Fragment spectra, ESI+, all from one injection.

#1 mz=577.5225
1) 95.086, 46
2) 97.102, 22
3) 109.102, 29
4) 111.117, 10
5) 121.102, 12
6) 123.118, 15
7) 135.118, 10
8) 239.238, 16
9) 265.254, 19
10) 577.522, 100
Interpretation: Ion formula C37H69O4+; adduct and structure open. Class: Glycerolipids. Observed at 1003 s.
Peak assignments: 577.522 C37H69O4+ precursor; 265.254 C18H33O+; 239.238 C16H31O+; 135.118 C10H15+; 123.118 C9H15+; 121.102 C9H13+; 111.117 C8H15+; 109.102 C8H13+; 97.102 C7H13+; 95.086 C7H11+

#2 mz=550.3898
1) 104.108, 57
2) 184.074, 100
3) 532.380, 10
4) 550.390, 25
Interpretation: LPC 20:1, C28H56NO7P, [M+H]+; lysophosphatidylcholine by its class-specific fragments. The chain is known only by its carbons and double bonds. Observed at 568 s.
Peak assignments: 550.390 C28H57NO7P+ precursor; 532.380 C28H55NO6P+ (H2O lost); 184.074 C5H15NO4P+; 104.108 C5H14NO+

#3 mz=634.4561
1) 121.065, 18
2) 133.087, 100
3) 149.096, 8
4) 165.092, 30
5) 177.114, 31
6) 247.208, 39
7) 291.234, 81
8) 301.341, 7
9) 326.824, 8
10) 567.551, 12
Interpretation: Nonoxynol-9, CCCCCCCCCc1ccc(OCCOCCOCCOCCOCCOCCOCCOCCOCCO)cc1 or a close isomer (C33H60O10, [M+NH4]+). Observed at 691 s.
Peak assignments: 291.234 C19H31O2+; 247.208 C17H27O+; 177.114 C8H17O4+; 165.092 C10H13O2+; 149.096 C10H13O+; 133.087 C6H13O3+; 121.065 C8H9O+
Ranked candidates for C33H60O10 [M+NH4]+: Nonoxynol-9, CCCCCCCCCc1ccc(OCCOCCOCCOCCOCCOCCOCCOCCOCCO)cc1 (0.32); CCC(C)CC(C)(CC)c1ccc(OCCOCCOCCOCCOCCOCCOCCOCCOCCO)cc1 (0.06); CCC(C)CCC(CC)c1ccc(OCCOCCOCCOCCOCCOCCOCCOCCOCCO)cc1 (0.05); CCCCCCC(C)(C)c1ccc(OCCOCCOCCOCCOCCOCCOCCOCCOCCO)cc1 (0.04); something else (0.53)

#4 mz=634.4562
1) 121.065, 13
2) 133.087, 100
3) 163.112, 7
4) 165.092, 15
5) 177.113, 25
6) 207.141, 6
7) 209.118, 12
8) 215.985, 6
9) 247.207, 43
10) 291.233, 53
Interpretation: Nonoxynol-9, CCCCCCCCCc1ccc(OCCOCCOCCOCCOCCOCCOCCOCCOCCO)cc1 or a close isomer (C33H60O10, [M+NH4]+). Class: Phenol ethers. Observed at 775 s.
Peak assignments: 291.233 C19H31O2+; 247.207 C17H27O+; 209.118 C12H17O3+; 177.113 C8H17O4+; 165.092 C10H13O2+; 133.087 C6H13O3+; 121.065 C8H9O+
Ranked candidates for C33H60O10 [M+NH4]+: Nonoxynol-9, CCCCCCCCCc1ccc(OCCOCCOCCOCCOCCOCCOCCOCCOCCO)cc1 (0.32); CCC(C)CC(C)(CC)c1ccc(OCCOCCOCCOCCOCCOCCOCCOCCOCCO)cc1 (0.06); CCC(C)CCC(CC)c1ccc(OCCOCCOCCOCCOCCOCCOCCOCCOCCO)cc1 (0.05); CCCCCCC(C)(C)c1ccc(OCCOCCOCCOCCOCCOCCOCCOCCOCCO)cc1 (0.04); something else (0.53)

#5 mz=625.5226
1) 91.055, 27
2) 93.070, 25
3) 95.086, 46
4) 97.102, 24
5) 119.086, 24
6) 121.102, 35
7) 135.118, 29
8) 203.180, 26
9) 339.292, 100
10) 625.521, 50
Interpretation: Likely formula C41H70O5 ([M+H-H2O]+, ion C41H69O4+). Class: Glycerolipids. Observed at 932 s.
Peak assignments: 625.521 C41H69O4+ precursor; 339.292 C21H39O3+; 203.180 C15H23+; 135.118 C10H15+; 121.102 C9H13+; 119.086 C9H11+; 97.102 C7H13+; 95.086 C7H11+; 93.070 C7H9+; 91.055 C7H7+

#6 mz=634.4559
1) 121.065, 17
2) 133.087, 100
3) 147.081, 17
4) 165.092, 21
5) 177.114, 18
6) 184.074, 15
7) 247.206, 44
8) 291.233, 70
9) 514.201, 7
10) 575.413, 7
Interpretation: Nonoxynol-9, CCCCCCCCCc1ccc(OCCOCCOCCOCCOCCOCCOCCOCCOCCO)cc1 or a close isomer (C33H60O10, [M+NH4]+). Class: Phenol ethers. Observed at 818 s.
Peak assignments: 291.233 C19H31O2+; 247.206 C17H27O+; 184.074 C9H12O4+•; 177.114 C8H17O4+; 165.092 C10H13O2+; 147.081 C10H11O+; 133.087 C6H13O3+; 121.065 C8H9O+
Ranked candidates for C33H60O10 [M+NH4]+: Nonoxynol-9, CCCCCCCCCc1ccc(OCCOCCOCCOCCOCCOCCOCCOCCOCCO)cc1 (0.32); CCC(C)CC(C)(CC)c1ccc(OCCOCCOCCOCCOCCOCCOCCOCCOCCO)cc1 (0.06); CCC(C)CCC(CC)c1ccc(OCCOCCOCCOCCOCCOCCOCCOCCOCCO)cc1 (0.05); CCCCCCC(C)(C)c1ccc(OCCOCCOCCOCCOCCOCCOCCOCCOCCO)cc1 (0.04); something else (0.53)

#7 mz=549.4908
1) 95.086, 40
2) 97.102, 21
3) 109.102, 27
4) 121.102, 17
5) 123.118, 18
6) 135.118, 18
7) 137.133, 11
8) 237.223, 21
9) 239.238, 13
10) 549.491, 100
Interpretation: Likely formula C35H66O5 ([M+H-H2O]+, ion C35H65O4+). Observed at 891 s.
Peak assignments: 549.491 C35H65O4+ precursor; 239.238 C16H31O+; 237.223 C16H29O+; 137.133 C10H17+; 135.118 C10H15+; 123.118 C9H15+; 121.102 C9H13+; 109.102 C8H13+; 97.102 C7H13+; 95.086 C7H11+

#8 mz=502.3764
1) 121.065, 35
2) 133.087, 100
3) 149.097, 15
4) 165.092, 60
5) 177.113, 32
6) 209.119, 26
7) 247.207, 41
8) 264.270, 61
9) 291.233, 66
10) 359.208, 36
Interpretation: Ion formula C27H52NO7+; adduct and structure open. Observed at 856 s.
Peak assignments: 359.208 C18H31O7+; 264.270 C18H34N+; 247.207 C17H27O+; 209.119 C12H17O3+; 165.092 C10H13O2+; 149.097 C10H13O+; 121.065 C8H9O+

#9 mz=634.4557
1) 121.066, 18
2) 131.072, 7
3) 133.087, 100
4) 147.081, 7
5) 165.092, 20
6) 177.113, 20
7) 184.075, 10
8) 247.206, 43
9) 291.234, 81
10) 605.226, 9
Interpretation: Nonoxynol-9, CCCCCCCCCc1ccc(OCCOCCOCCOCCOCCOCCOCCOCCOCCO)cc1 or a close isomer (C33H60O10, [M+NH4]+). Observed at 807 s.
Peak assignments: 291.234 C19H31O2+; 247.206 C17H27O+; 177.113 C8H17O4+; 165.092 C10H13O2+; 147.081 C10H11O+; 133.087 C6H13O3+; 131.072 C6H11O3+; 121.066 C8H9O+
Ranked candidates for C33H60O10 [M+NH4]+: Nonoxynol-9, CCCCCCCCCc1ccc(OCCOCCOCCOCCOCCOCCOCCOCCOCCO)cc1 (0.32); CCC(C)CC(C)(CC)c1ccc(OCCOCCOCCOCCOCCOCCOCCOCCOCCO)cc1 (0.06); CCC(C)CCC(CC)c1ccc(OCCOCCOCCOCCOCCOCCOCCOCCOCCO)cc1 (0.05); CCCCCCC(C)(C)c1ccc(OCCOCCOCCOCCOCCOCCOCCOCCOCCO)cc1 (0.04); something else (0.53)

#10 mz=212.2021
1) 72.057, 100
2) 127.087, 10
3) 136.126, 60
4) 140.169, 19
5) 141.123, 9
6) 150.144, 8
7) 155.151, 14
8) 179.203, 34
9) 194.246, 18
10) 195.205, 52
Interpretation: Ion formula C13H26NO+; adduct and structure open. Observed at 844 s.

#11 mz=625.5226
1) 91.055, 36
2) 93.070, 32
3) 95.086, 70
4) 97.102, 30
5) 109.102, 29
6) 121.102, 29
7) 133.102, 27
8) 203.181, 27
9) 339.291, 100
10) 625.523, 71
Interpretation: Tentative composition C41H69O4+. Observed at 912 s.
Peak assignments: 625.523 C41H69O4+ precursor; 339.291 C21H39O3+; 203.181 C15H23+; 133.102 C10H13+; 121.102 C9H13+; 109.102 C8H13+; 97.102 C7H13+; 95.086 C7H11+; 93.070 C7H9+; 91.055 C7H7+

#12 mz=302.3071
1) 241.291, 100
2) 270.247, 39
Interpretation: Ion formula C18H40NO2+; adduct and structure open. Observed at 505 s.
Peak assignments: 241.291 C17H37+ (CH3NO2 lost)

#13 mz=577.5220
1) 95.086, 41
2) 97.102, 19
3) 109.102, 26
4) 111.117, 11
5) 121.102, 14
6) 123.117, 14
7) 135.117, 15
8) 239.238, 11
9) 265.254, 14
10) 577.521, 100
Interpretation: Ion formula C37H69O4+; adduct and structure open. Observed at 929 s.
Peak assignments: 577.521 C37H69O4+ precursor; 265.254 C18H33O+; 239.238 C16H31O+; 135.117 C10H15+; 123.117 C9H15+; 121.102 C9H13+; 111.117 C8H15+; 109.102 C8H13+; 97.102 C7H13+; 95.086 C7H11+

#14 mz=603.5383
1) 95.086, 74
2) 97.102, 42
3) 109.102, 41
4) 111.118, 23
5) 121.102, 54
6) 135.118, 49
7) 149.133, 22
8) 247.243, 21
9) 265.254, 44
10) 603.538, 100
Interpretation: Likely formula C39H72O5 ([M+H-H2O]+, ion C39H71O4+). Observed at 945 s.
Peak assignments: 603.538 C39H71O4+ precursor; 265.254 C18H33O+; 247.243 C18H31+; 149.133 C11H17+; 135.118 C10H15+; 121.102 C9H13+; 111.118 C8H15+; 109.102 C8H13+; 97.102 C7H13+; 95.086 C7H11+

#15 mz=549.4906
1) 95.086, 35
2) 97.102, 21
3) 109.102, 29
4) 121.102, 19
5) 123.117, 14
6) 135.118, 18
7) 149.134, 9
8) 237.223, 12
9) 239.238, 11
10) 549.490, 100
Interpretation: Ion formula C35H65O4+; adduct and structure open. Class: Glycerolipids. Observed at 902 s.
Peak assignments: 549.490 C35H65O4+ precursor; 239.238 C16H31O+; 237.223 C16H29O+; 149.134 C11H17+; 135.118 C10H15+; 123.117 C9H15+; 121.102 C9H13+; 109.102 C8H13+; 97.102 C7H13+; 95.086 C7H11+

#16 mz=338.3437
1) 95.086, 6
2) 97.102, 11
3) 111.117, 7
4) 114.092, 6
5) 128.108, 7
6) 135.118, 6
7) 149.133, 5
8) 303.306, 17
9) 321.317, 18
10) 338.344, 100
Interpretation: C22H43NO, seen as [M+H]+: FA 22:1 amide. Observed at 858 s.
Peak assignments: 338.344 C22H44NO+ precursor; 321.317 C22H41O+ (NH3 lost); 303.306 C22H39+ (H2O + NH3 lost); 149.133 C11H17+; 135.118 C10H15+; 128.108 C7H14NO+; 114.092 C6H12NO+; 111.117 C8H15+; 97.102 C7H13+

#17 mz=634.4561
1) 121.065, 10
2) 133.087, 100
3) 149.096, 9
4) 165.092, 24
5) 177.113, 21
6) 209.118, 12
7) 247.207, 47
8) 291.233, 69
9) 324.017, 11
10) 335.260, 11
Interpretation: Nonoxynol-9, CCCCCCCCCc1ccc(OCCOCCOCCOCCOCCOCCOCCOCCOCCO)cc1 or a close isomer (C33H60O10, [M+NH4]+). Class: Phenol ethers. Observed at 828 s.
Peak assignments: 335.260 C21H35O3+; 291.233 C19H31O2+; 247.207 C17H27O+; 209.118 C12H17O3+; 177.113 C8H17O4+; 165.092 C10H13O2+; 149.096 C10H13O+; 133.087 C6H13O3+; 121.065 C8H9O+
Ranked candidates for C33H60O10 [M+NH4]+: Nonoxynol-9, CCCCCCCCCc1ccc(OCCOCCOCCOCCOCCOCCOCCOCCOCCO)cc1 (0.32); CCC(C)CC(C)(CC)c1ccc(OCCOCCOCCOCCOCCOCCOCCOCCOCCO)cc1 (0.06); CCC(C)CCC(CC)c1ccc(OCCOCCOCCOCCOCCOCCOCCOCCOCCO)cc1 (0.05); CCCCCCC(C)(C)c1ccc(OCCOCCOCCOCCOCCOCCOCCOCCOCCO)cc1 (0.04); something else (0.53)

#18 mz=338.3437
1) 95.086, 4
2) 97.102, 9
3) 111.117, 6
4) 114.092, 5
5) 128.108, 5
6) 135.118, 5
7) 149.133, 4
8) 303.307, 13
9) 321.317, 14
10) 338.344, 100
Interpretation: Lipid FA 22:1 amide (C22H43NO, [M+H]+), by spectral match. Observed at 868 s.
Peak assignments: 338.344 C22H44NO+ precursor; 321.317 C22H41O+ (NH3 lost); 303.307 C22H39+ (H2O + NH3 lost); 149.133 C11H17+; 135.118 C10H15+; 128.108 C7H14NO+; 114.092 C6H12NO+; 111.117 C8H15+; 97.102 C7H13+; 95.086 C7H11+

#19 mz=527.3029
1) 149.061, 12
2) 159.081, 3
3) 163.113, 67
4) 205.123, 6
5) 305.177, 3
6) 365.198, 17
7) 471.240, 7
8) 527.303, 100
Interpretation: Tentative composition C31H43O7+. Observed at 793 s.
Peak assignments: 527.303 C31H43O7+ precursor; 471.240 C27H35O7+ (C4H8 lost); 365.198 C20H29O6+; 305.177 C18H25O4+; 205.123 C13H17O2+; 163.113 C11H15O+; 159.081 C11H11O+; 149.061 C9H9O2+

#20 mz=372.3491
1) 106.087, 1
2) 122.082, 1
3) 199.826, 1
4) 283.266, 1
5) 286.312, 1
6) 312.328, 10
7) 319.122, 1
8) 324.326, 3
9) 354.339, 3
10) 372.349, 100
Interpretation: Ion formula C22H46NO3+; adduct and structure open. Observed at 772 s.
Peak assignments: 372.349 C22H46NO3+ precursor; 354.339 C22H44NO2+ (H2O lost); 312.328 C20H42NO+ (C2H4O2 lost); 286.312 C18H40NO+ (C4H6O2 lost); 122.082 C4H12NO3+; 106.087 C4H12NO2+
Ranked candidates for C22H45NO3 [M+H]+: N,N-bis(2-hydroxyethyl)octadec-9-en-1-amine oxide, CCCCCCCCC=CCCCCCCCC[N+]([O-])(CCO)CCO (0.24); something else (0.76)

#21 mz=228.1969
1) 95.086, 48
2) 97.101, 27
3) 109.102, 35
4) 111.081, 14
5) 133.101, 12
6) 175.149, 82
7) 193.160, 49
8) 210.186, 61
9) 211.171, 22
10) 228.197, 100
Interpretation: Ion formula C13H26NO2+; adduct and structure open. Observed at 633 s.
Peak assignments: 228.197 C13H26NO2+ precursor; 211.171 C13H23O2+ (NH3 lost); 210.186 C13H24NO+ (H2O lost); 193.160 C13H21O+ (H2O + NH3 lost); 175.149 C13H19+ (2 H2O + NH3 lost); 133.101 C10H13+ (C3H13NO2 lost); 111.081 C7H11O+; 109.102 C8H13+; 97.101 C7H13+; 95.086 C7H11+

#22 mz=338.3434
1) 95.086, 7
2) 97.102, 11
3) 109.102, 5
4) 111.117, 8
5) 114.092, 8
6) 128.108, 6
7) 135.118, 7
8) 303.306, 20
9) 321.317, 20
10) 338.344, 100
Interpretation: Lipid FA 22:1 amide (C22H43NO, [M+H]+), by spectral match. Observed at 837 s.
Peak assignments: 338.344 C22H44NO+ precursor; 321.317 C22H41O+ (NH3 lost); 303.306 C22H39+ (H2O + NH3 lost); 135.118 C10H15+; 128.108 C7H14NO+; 114.092 C6H12NO+; 111.117 C8H15+; 109.102 C8H13+; 97.102 C7H13+

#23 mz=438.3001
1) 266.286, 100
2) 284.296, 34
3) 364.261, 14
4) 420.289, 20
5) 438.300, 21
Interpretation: C21H44NO6P, seen as [M+H]+: LPE O-16:1. Observed at 523 s.
Peak assignments: 438.300 C21H45NO6P+ precursor; 420.289 C21H43NO5P+ (H2O lost); 284.296 C18H38NO+; 266.286 C18H36N+

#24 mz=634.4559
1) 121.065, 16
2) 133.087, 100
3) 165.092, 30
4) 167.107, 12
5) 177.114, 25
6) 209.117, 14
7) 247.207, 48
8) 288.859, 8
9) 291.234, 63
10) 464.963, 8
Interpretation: Nonoxynol-9, CCCCCCCCCc1ccc(OCCOCCOCCOCCOCCOCCOCCOCCOCCO)cc1 or a close isomer (C33H60O10, [M+NH4]+). Class: Phenol ethers. Observed at 663 s.
Peak assignments: 291.234 C19H31O2+; 247.207 C17H27O+; 177.114 C8H17O4+; 167.107 C10H15O2+; 165.092 C10H13O2+; 133.087 C6H13O3+; 121.065 C8H9O+
Ranked candidates for C33H60O10 [M+NH4]+: Nonoxynol-9, CCCCCCCCCc1ccc(OCCOCCOCCOCCOCCOCCOCCOCCOCCO)cc1 (0.31); CCC(C)CC(C)(CC)c1ccc(OCCOCCOCCOCCOCCOCCOCCOCCOCCO)cc1 (0.06); CCC(C)CCC(CC)c1ccc(OCCOCCOCCOCCOCCOCCOCCOCCOCCO)cc1 (0.05); CCCCCCC(C)(C)c1ccc(OCCOCCOCCOCCOCCOCCOCCOCCOCCO)cc1 (0.04); something else (0.54)

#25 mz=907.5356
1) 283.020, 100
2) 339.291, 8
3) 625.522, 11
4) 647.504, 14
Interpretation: Likely formula C47H81O13P ([M+Na]+, ion C47H81NaO13P+). Observed at 927 s.
Peak assignments: 339.291 C21H39O3+; 283.020 C6H13NaO9P+

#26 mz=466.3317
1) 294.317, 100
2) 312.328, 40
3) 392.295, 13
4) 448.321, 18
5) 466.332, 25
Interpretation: Likely formula C23H48NO6P ([M+H]+, ion C23H49NO6P+). Observed at 629 s.
Peak assignments: 466.332 C23H49NO6P+ precursor; 448.321 C23H47NO5P+ (H2O lost); 392.295 C20H43NO4P+ (C3H6O2 lost); 312.328 C20H42NO+; 294.317 C20H40N+

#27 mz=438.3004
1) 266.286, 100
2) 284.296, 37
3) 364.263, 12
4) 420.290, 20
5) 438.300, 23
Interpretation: LPE O-16:1, C21H44NO6P, [M+H]+ (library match). Observed at 512 s.
Peak assignments: 438.300 C21H45NO6P+ precursor; 420.290 C21H43NO5P+ (H2O lost); 364.263 C18H39NO4P+ (C3H6O2 lost); 284.296 C18H38NO+; 266.286 C18H36N+

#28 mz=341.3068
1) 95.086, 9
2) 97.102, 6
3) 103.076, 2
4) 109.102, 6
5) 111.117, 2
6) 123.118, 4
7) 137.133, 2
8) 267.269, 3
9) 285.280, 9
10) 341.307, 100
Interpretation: Ion formula C21H41O3+; adduct and structure open. Observed at 721 s.
Peak assignments: 341.307 C21H41O3+ precursor; 285.280 C18H37O2+ (C3H4O lost); 267.269 C18H35O+ (C3H6O2 lost); 137.133 C10H17+; 123.118 C9H15+; 111.117 C8H15+; 109.102 C8H13+; 103.076 C5H11O2+; 97.102 C7H13+; 95.086 C7H11+

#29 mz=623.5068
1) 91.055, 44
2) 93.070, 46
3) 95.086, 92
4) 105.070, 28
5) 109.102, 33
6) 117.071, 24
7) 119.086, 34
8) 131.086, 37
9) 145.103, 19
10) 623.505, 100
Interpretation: Likely formula C41H68O5 ([M+H-H2O]+, ion C41H67O4+). Observed at 886 s.
Peak assignments: 623.505 C41H67O4+ precursor; 145.103 C11H13+; 131.086 C10H11+; 119.086 C9H11+; 117.071 C9H9+; 109.102 C8H13+; 105.070 C8H9+; 95.086 C7H11+; 93.070 C7H9+; 91.055 C7H7+

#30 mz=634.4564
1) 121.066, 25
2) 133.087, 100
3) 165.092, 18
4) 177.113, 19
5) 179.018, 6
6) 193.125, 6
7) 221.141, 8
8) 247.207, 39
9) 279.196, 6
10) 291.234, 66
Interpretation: Nonoxynol-9, CCCCCCCCCc1ccc(OCCOCCOCCOCCOCCOCCOCCOCCOCCO)cc1 or a close isomer (C33H60O10, [M+NH4]+). Class: Phenol ethers. Observed at 882 s.
Peak assignments: 291.234 C19H31O2+; 279.196 C17H27O3+; 247.207 C17H27O+; 177.113 C8H17O4+; 165.092 C10H13O2+; 133.087 C6H13O3+; 121.066 C8H9O+
Ranked candidates for C33H60O10 [M+NH4]+: Nonoxynol-9, CCCCCCCCCc1ccc(OCCOCCOCCOCCOCCOCCOCCOCCOCCO)cc1 (0.32); CCC(C)CC(C)(CC)c1ccc(OCCOCCOCCOCCOCCOCCOCCOCCOCCO)cc1 (0.06); CCC(C)CCC(CC)c1ccc(OCCOCCOCCOCCOCCOCCOCCOCCOCCO)cc1 (0.05); CCCCCCC(C)(C)c1ccc(OCCOCCOCCOCCOCCOCCOCCOCCOCCO)cc1 (0.04); something else (0.53)

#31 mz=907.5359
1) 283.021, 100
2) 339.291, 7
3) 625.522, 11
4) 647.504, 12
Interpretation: Likely formula C47H81O13P ([M+Na]+, ion C47H81NaO13P+). Class: Glycerophospholipids. Observed at 917 s.
Peak assignments: 339.291 C21H39O3+; 283.021 C6H13NaO9P+

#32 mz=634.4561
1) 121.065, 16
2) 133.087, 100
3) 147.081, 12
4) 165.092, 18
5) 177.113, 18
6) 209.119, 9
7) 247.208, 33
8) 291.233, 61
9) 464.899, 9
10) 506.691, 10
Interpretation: Nonoxynol-9, CCCCCCCCCc1ccc(OCCOCCOCCOCCOCCOCCOCCOCCOCCO)cc1 or a close isomer (C33H60O10, [M+NH4]+). Class: Phenol ethers. Observed at 653 s.
Peak assignments: 291.233 C19H31O2+; 247.208 C17H27O+; 209.119 C12H17O3+; 177.113 C8H17O4+; 165.092 C10H13O2+; 147.081 C10H11O+; 133.087 C6H13O3+; 121.065 C8H9O+
Ranked candidates for C33H60O10 [M+NH4]+: Nonoxynol-9, CCCCCCCCCc1ccc(OCCOCCOCCOCCOCCOCCOCCOCCOCCO)cc1 (0.31); CCC(C)CC(C)(CC)c1ccc(OCCOCCOCCOCCOCCOCCOCCOCCOCCO)cc1 (0.06); CCC(C)CCC(CC)c1ccc(OCCOCCOCCOCCOCCOCCOCCOCCOCCO)cc1 (0.05); CCCCCCC(C)(C)c1ccc(OCCOCCOCCOCCOCCOCCOCCOCCOCCO)cc1 (0.04); something else (0.54)

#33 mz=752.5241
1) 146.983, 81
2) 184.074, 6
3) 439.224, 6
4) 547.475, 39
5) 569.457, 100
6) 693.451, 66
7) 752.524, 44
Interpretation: Likely formula C40H76NO8P ([M+Na]+, ion C40H76NNaO8P+). Class: Glycerophospholipids. Observed at 1005 s.
Peak assignments: 752.524 C40H76NNaO8P+ precursor; 693.451 C37H67NaO8P+ (C3H9N lost); 547.475 C35H63O4+; 439.224 C21H37NaO6P+; 146.983 C2H5NaO4P+

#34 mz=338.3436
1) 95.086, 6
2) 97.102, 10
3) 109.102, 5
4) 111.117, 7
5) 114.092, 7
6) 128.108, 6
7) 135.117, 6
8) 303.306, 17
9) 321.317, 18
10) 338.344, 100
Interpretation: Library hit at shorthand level: FA 22:1 amide | C22H43NO | [M+H]+. Double-bond position and branching are not determined. Observed at 827 s.
Peak assignments: 338.344 C22H44NO+ precursor; 321.317 C22H41O+ (NH3 lost); 303.306 C22H39+ (H2O + NH3 lost); 135.117 C10H15+; 128.108 C7H14NO+; 114.092 C6H12NO+; 111.117 C8H15+; 109.102 C8H13+; 97.102 C7H13+

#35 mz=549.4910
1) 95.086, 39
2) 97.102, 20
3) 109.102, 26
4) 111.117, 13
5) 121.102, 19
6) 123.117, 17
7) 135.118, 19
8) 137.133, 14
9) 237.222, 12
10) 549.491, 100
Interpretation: Likely formula C35H66O5 ([M+H-H2O]+, ion C35H65O4+). Class: Glycerolipids. Observed at 881 s.
Peak assignments: 549.491 C35H65O4+ precursor; 237.222 C16H29O+; 137.133 C10H17+; 135.118 C10H15+; 123.117 C9H15+; 121.102 C9H13+; 111.117 C8H15+; 109.102 C8H13+; 97.102 C7H13+; 95.086 C7H11+

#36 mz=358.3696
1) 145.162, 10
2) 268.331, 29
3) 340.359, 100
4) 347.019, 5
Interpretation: Ion formula C22H48NO2+; adduct and structure open. Observed at 806 s.
Peak assignments: 340.359 C22H46NO+ (H2O lost)

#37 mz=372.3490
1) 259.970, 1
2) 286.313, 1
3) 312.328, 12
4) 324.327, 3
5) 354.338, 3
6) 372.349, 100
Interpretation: Ion formula C22H46NO3+; adduct and structure open. Observed at 759 s.
Peak assignments: 372.349 C22H46NO3+ precursor; 354.338 C22H44NO2+ (H2O lost); 312.328 C20H42NO+ (C2H4O2 lost); 286.313 C18H40NO+ (C4H6O2 lost)
Ranked candidates for C22H45NO3 [M+H]+: N,N-bis(2-hydroxyethyl)octadec-9-en-1-amine oxide, CCCCCCCCC=CCCCCCCCC[N+]([O-])(CCO)CCO (0.24); something else (0.76)

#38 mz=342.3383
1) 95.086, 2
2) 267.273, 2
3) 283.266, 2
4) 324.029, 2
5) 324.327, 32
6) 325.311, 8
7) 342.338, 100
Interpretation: Likely formula C21H43NO2 ([M+H]+, ion C21H44NO2+). Observed at 685 s.
Peak assignments: 342.338 C21H44NO2+ precursor; 325.311 C21H41O2+ (NH3 lost); 324.327 C21H42NO+ (H2O lost); 95.086 C7H11+

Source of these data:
Sample origin: Homo sapiens
Mass spectrometer: LTQ Orbitrap Velos
Run details: strain: HEK293T; material: cells; treatment: viral protein NSP1 plasmid; time: 48 h
Dataset: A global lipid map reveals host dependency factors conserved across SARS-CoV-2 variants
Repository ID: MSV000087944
